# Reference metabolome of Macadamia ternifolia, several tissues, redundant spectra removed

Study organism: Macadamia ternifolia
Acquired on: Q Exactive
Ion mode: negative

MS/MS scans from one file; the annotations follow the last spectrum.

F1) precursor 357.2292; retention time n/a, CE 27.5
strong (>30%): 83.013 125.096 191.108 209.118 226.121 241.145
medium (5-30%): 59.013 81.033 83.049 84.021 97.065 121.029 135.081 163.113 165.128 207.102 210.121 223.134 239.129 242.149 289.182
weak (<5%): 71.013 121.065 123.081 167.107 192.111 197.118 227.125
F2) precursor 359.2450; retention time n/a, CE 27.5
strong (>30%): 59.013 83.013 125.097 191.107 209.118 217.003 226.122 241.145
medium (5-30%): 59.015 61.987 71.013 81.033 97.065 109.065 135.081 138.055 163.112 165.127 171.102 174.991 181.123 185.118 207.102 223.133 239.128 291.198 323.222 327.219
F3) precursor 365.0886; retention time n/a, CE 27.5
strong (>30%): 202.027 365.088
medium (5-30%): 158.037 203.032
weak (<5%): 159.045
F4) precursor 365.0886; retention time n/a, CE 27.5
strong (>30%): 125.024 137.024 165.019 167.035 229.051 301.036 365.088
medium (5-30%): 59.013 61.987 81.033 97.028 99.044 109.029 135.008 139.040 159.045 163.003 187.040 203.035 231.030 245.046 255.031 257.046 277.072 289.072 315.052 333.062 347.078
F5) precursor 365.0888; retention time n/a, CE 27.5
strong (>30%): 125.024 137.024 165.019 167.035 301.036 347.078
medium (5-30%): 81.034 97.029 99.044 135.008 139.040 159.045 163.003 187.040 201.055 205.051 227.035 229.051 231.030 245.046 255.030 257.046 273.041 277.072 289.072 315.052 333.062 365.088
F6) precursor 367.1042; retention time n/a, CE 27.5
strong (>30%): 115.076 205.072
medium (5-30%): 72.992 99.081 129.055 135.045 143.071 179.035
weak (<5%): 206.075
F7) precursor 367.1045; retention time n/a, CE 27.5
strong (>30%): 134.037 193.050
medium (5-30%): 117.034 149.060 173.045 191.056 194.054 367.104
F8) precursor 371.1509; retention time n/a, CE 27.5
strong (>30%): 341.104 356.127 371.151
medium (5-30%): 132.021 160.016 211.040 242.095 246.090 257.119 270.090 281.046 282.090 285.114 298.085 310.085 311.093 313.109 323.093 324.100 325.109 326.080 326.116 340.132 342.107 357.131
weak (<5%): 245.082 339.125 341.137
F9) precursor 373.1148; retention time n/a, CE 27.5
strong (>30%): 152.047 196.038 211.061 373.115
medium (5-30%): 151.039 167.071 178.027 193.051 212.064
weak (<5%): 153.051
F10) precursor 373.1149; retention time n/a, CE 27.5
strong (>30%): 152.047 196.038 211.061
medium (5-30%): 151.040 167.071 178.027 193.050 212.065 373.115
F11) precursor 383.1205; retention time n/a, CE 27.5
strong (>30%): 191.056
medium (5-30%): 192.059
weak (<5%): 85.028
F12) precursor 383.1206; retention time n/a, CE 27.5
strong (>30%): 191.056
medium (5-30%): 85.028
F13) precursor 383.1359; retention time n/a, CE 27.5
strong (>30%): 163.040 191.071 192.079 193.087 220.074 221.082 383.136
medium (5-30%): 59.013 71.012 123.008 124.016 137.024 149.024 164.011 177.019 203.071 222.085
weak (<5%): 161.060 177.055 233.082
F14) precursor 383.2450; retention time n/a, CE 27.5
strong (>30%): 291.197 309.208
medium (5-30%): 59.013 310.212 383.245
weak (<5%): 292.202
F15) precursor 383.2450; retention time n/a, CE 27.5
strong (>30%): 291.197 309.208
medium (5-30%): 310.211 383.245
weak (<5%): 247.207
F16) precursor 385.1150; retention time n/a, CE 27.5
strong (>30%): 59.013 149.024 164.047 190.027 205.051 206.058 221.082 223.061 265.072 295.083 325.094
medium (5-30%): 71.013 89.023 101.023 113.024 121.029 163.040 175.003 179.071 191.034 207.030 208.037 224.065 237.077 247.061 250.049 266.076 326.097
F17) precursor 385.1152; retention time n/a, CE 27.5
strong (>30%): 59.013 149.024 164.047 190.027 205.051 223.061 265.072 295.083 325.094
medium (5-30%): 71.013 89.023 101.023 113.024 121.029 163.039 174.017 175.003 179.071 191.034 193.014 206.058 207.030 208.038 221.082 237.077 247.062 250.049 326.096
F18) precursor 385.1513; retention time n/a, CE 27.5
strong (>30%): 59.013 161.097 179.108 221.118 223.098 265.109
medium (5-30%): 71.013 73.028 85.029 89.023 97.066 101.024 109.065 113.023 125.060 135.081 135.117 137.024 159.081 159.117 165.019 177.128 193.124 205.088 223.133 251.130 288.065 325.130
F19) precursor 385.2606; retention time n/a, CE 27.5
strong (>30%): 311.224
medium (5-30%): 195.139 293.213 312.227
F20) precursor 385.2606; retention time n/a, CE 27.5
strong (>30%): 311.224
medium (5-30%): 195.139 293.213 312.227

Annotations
F1 (357.2292): Ion C19H33O6-, likely [M-H]- of C19H34O6; structure open. (p = 0.95).
Fragment ions: m/z 121.029 C7H5O2-; m/z 121.065 C8H9O-; m/z 125.096 C8H13O-; m/z 135.081 C9H11O-; m/z 163.113 C11H15O-; m/z 165.128 C11H17O-; m/z 167.107 C10H15O2-; m/z 191.108 C12H15O2-; m/z 197.118 C11H17O3-; m/z 209.118 C12H17O3-; m/z 223.134 C13H19O3-; m/z 226.121 C12H18O4-•; m/z 239.129 C13H19O4-; m/z 241.145 C13H21O4-; m/z 289.182 C18H25O3- (CH8O3 lost)
F2 (359.2450): The ion is C19H35O6-.
Fragment ions: m/z 109.065 C7H9O-; m/z 125.097 C8H13O-; m/z 163.112 C11H15O-; m/z 171.102 C9H15O3-; m/z 181.123 C11H17O2-; m/z 191.107 C12H15O2-; m/z 226.122 C12H18O4-•; m/z 241.145 C13H21O4-; m/z 291.198 C18H27O3- (CH8O3 lost); m/z 323.222 C19H31O4- (2 H2O lost); m/z 327.219 C18H31O5- (CH4O lost)
F3 (365.0886): [M-H]-, C17H18O9, O=C(O)c1cc(OC2OC(CO)C(O)C(O)C2O)c2ccccc2c1O, 1-hydroxy-4-[(2S,3R,4S,5S,6R)-3,4,5-trihydroxy-6-(hydroxymethyl)oxan-2-yl]oxynaphthalene-2-carboxylic acid [level 2] No standard was run, so an isomer is possible.
Fragment ions: m/z 158.037 C10H6O2-•; m/z 159.045 C10H7O2-; m/z 202.027 C11H6O4-•; m/z 365.088 precursor
F4 (365.0886): The ion is C17H17O9-. (p = 0.98).
Fragment ions: m/z 137.024 C7H5O3-; m/z 139.040 C7H7O3-; m/z 159.045 C10H7O2-; m/z 165.019 C8H5O4-; m/z 167.035 C8H7O4-; m/z 187.040 C11H7O3-; m/z 203.035 C11H7O4-; m/z 229.051 C13H9O4-; m/z 231.030 C12H7O5-; m/z 245.046 C13H9O5-; m/z 257.046 C14H9O5-; m/z 277.072 C14H13O6- (C3H4O3 lost); m/z 289.072 C15H13O6- (C2H4O3 lost); m/z 301.036 C15H9O7- (C2H8O2 lost); m/z 315.052 C16H11O7- (CH6O2 lost); m/z 333.062 C16H13O8- (CH4O lost); m/z 347.078 C17H15O8- (H2O lost); m/z 365.088 precursor
F5 (365.0888): Ion C17H17O9-, likely [M-H]- of C17H18O9; structure open. (p = 0.98).
Fragment ions: m/z 137.024 C7H5O3-; m/z 139.040 C7H7O3-; m/z 159.045 C10H7O2-; m/z 165.019 C8H5O4-; m/z 167.035 C8H7O4-; m/z 187.040 C11H7O3-; m/z 201.055 C12H9O3-; m/z 205.051 C11H9O4-; m/z 227.035 C13H7O4-; m/z 229.051 C13H9O4-; m/z 231.030 C12H7O5-; m/z 245.046 C13H9O5-; m/z 257.046 C14H9O5-; m/z 273.041 C14H9O6- (C3H8O3 lost); m/z 277.072 C14H13O6- (C3H4O3 lost); m/z 289.072 C15H13O6- (C2H4O3 lost); m/z 301.036 C15H9O7- (C2H8O2 lost); m/z 315.052 C16H11O7- (CH6O2 lost); m/z 333.062 C16H13O8- (CH4O lost); m/z 347.078 C17H15O8- (H2O lost); m/z 365.088 precursor
F6 (367.1042): Ion C17H19O9-, likely [M-H]- of C17H20O9; structure open. (p = 0.96).
Structure candidates for C17H20O9 [M-H]-, most likely first: 3-O-caffeoyl-2-(2-butyl)-2-hydroxybutanedioic acid, CCC(C)C(O)(C(=O)O)C(OC(=O)C=Cc1ccc(O)c(O)c1)C(=O)O (0.19); 3-O-caffeoyl-1-methylquinic acid, COC1(C(=O)O)CC(O)C(O)C(OC(=O)C=Cc2ccc(O)c(O)c2)C1 (0.19); COC1C(O)CC(O)(C(=O)O)CC1OC(=O)C=Cc1ccc(O)c(O)c1 (0.12); O=C(C=Cc1ccc(O)c(O)c1)OC1CC(CO)(C(=O)O)CC(O)C1O (0.04); CC1(O)CC(O)(C(=O)O)CC(OC(=O)C=Cc2ccc(O)c(O)c2)C1O (0.03); other (0.43)
Fragment ions: m/z 129.055 C6H9O3-; m/z 135.045 C8H7O2-; m/z 143.071 C7H11O3-; m/z 179.035 C9H7O4-; m/z 205.072 C8H13O6-
F7 (367.1045): C17H20O9, seen as [M-H]-. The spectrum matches 3-O-Feruloylquinic acid, COc1cc(C=CC(=O)OC2CC(O)(C(=O)O)CC(O)C2O)ccc1O (MSI level 2). Isomers are not excluded.
Fragment ions: m/z 117.034 C8H5O-; m/z 134.037 C8H6O2-•; m/z 149.060 C9H9O2-; m/z 173.045 C7H9O5-; m/z 191.056 C7H11O6- quinate; m/z 193.050 C10H9O4-; m/z 367.104 precursor
F8 (371.1509): Ion C21H23O6-, likely [M-H]- of C21H24O6; structure open.
Fragment ions: m/z 211.040 C13H7O3-; m/z 242.095 C15H14O3-•; m/z 245.082 C14H13O4-; m/z 257.119 C16H17O3-; m/z 270.090 C16H14O4-•; m/z 285.114 C17H17O4- (C4H6O2 lost); m/z 298.085 C17H14O5-•; m/z 311.093 C18H15O5- (C3H8O lost); m/z 313.109 C18H17O5- (C3H6O lost); m/z 323.093 C19H15O5- (C2H8O lost); m/z 325.109 C19H17O5- (C2H6O lost); m/z 339.125 C20H19O5- (CH4O lost); m/z 341.104 C19H17O6- (C2H6 lost); m/z 356.127 C20H20O6-•; m/z 371.151 precursor
F9 (373.1148): Ion C16H21O10-, likely [M-H]- of C16H22O10; structure open. (p = 0.99).
Fragment ions: m/z 151.039 C8H7O3-; m/z 152.047 C8H8O3-•; m/z 167.071 C9H11O3-; m/z 178.027 C9H6O4-•; m/z 193.051 C10H9O4-; m/z 196.038 C9H8O5-•; m/z 211.061 C10H11O5-; m/z 373.115 precursor
F10 (373.1149): Ion C16H21O10-, likely [M-H]- of C16H22O10; structure open.
Fragment ions: m/z 151.040 C8H7O3-; m/z 152.047 C8H8O3-•; m/z 167.071 C9H11O3-; m/z 193.050 C10H9O4-; m/z 196.038 C9H8O5-•; m/z 211.061 C10H11O5-; m/z 373.115 precursor
F11 (383.1205): The ion is C14H23O12-. Likely class: Organooxygen compounds.
Fragment ions: m/z 191.056 C7H11O6-
F12 (383.1206): The ion is C14H23O12-. (p = 1.00).
Fragment ions: m/z 191.056 C7H11O6-
F13 (383.1359): Ion C18H23O9-, likely [M-H]- of C18H24O9; structure open.
Fragment ions: m/z 124.016 C6H4O3-•; m/z 137.024 C7H5O3-; m/z 149.024 C8H5O3-; m/z 161.060 C10H9O2-; m/z 163.040 C9H7O3-; m/z 177.019 C9H5O4-; m/z 177.055 C10H9O3-; m/z 191.071 C11H11O3-; m/z 192.079 C11H12O3-•; m/z 193.087 C11H13O3-; m/z 203.071 C12H11O3-; m/z 220.074 C12H12O4-•; m/z 221.082 C12H13O4-; m/z 233.082 C13H13O4-; m/z 383.136 precursor
F14 (383.2450): The ion is C21H35O6-. (p = 1.00).
Fragment ions: m/z 291.197 C18H27O3- (C3H8O3 lost); m/z 309.208 C18H29O4- (C3H6O2 lost); m/z 383.245 precursor
F15 (383.2450): The ion is C21H35O6-. Likely class: Fatty Acyls.
Fragment ions: m/z 247.207 C17H27O-; m/z 291.197 C18H27O3- (C3H8O3 lost); m/z 309.208 C18H29O4- (C3H6O2 lost); m/z 383.245 precursor
F16 (385.1150): The ion is C17H21O10-. Likely class: Cinnamic acids and derivatives.
Fragment ions: m/z 121.029 C7H5O2-; m/z 149.024 C8H5O3-; m/z 163.040 C9H7O3-; m/z 164.047 C9H8O3-•; m/z 179.071 C10H11O3-; m/z 190.027 C10H6O4-•; m/z 205.051 C11H9O4-; m/z 207.030 C10H7O5-; m/z 208.037 C10H8O5-•; m/z 221.082 C12H13O4-; m/z 223.061 C11H11O5-; m/z 237.077 C12H13O5-; m/z 247.061 C13H11O5-; m/z 265.072 C13H13O6-; m/z 295.083 C14H15O7- (C3H6O3 lost); m/z 325.094 C15H17O8- (C2H4O2 lost)
F17 (385.1152): The ion is C17H21O10-.
Fragment ions: m/z 121.029 C7H5O2-; m/z 149.024 C8H5O3-; m/z 164.047 C9H8O3-•; m/z 174.017 C6H6O6-•; m/z 179.071 C10H11O3-; m/z 190.027 C10H6O4-•; m/z 191.034 C10H7O4-; m/z 193.014 C9H5O5-; m/z 205.051 C11H9O4-; m/z 206.058 C11H10O4-•; m/z 207.030 C10H7O5-; m/z 208.038 C10H8O5-•; m/z 221.082 C12H13O4-; m/z 223.061 C11H11O5-; m/z 237.077 C12H13O5-; m/z 247.062 C13H11O5-; m/z 265.072 C13H13O6-; m/z 295.083 C14H15O7- (C3H6O3 lost); m/z 325.094 C15H17O8- (C2H4O2 lost)
F18 (385.1513): The ion is C18H25O9-. (p = 0.98).
Fragment ions: m/z 97.066 C6H9O-; m/z 101.024 C4H5O3-; m/z 125.060 C7H9O2-; m/z 135.117 C10H15-; m/z 159.117 C12H15-; m/z 161.097 C11H13O-; m/z 165.019 C8H5O4-; m/z 177.128 C12H17O-; m/z 179.108 C11H15O2-; m/z 193.124 C12H17O2-; m/z 205.088 C12H13O3-; m/z 221.118 C13H17O3-; m/z 223.098 C12H15O4-; m/z 251.130 C14H19O4-; m/z 265.109 C14H17O5-; m/z 325.130 C16H21O7- (C2H4O2 lost)
F19 (385.2606): The ion is C21H37O6-.
Fragment ions: m/z 195.139 C12H19O2-; m/z 293.213 C18H29O3- (C3H8O3 lost); m/z 311.224 C18H31O4- (C3H6O2 lost)
F20 (385.2606): The ion is C21H37O6-.
Fragment ions: m/z 195.139 C12H19O2-; m/z 293.213 C18H29O3- (C3H8O3 lost); m/z 311.224 C18H31O4- (C3H6O2 lost)
